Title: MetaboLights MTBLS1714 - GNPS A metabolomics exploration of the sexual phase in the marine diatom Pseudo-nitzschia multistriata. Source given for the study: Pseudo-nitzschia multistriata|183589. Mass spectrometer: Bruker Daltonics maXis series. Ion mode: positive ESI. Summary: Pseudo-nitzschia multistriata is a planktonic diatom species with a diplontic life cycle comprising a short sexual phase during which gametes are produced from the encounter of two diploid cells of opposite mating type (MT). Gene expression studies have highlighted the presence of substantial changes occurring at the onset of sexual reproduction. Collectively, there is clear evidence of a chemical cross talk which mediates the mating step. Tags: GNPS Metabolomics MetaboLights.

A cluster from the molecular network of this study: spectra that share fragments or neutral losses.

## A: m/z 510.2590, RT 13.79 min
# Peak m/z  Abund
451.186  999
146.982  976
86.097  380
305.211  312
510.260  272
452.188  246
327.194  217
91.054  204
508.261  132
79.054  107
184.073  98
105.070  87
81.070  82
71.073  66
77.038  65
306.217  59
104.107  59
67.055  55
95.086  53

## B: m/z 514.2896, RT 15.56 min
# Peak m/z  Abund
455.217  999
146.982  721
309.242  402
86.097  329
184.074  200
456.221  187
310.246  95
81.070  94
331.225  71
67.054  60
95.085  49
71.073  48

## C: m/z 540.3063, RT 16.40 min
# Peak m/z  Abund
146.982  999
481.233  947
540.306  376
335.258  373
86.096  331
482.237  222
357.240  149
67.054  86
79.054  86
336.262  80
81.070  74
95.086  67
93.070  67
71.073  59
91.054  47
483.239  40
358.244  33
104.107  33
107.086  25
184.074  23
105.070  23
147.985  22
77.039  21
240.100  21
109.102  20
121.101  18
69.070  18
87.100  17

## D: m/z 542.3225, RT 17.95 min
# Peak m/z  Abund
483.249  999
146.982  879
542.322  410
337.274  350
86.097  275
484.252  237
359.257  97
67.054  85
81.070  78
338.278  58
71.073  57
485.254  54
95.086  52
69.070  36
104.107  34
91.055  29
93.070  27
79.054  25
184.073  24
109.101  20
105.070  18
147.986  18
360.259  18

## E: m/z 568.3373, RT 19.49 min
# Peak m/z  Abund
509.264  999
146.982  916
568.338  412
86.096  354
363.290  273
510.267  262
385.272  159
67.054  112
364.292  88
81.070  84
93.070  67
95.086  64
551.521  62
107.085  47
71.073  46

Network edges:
E = C +C2H4 (28.031)
E = B +C4H6 (54.048)
D = C +H2 (2.016)
C = A +C2H6 (30.047)

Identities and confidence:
E: Lipid LPC 20:3 (C28H52NO7P, [M+Na]+); chains and positions are not fixed.
C: The ion is C26H48NNaO7P+. Class: Glycerophospholipids.
B: Lipid LPC 16:2 (C24H46NO7P, [M+Na]+); chains and positions are not fixed.
D: Assigned ions: 483.249 C23H41NaO7P+, 146.982 C2H5NaO4P+. Likely formula C26H50NO7P ([M+Na]+, ion C26H50NNaO7P+). Class: Glycerophospholipids.
A: The ion is C24H42NNaO7P+. Class: Glycerophospholipids. This ion alone may not settle the call.
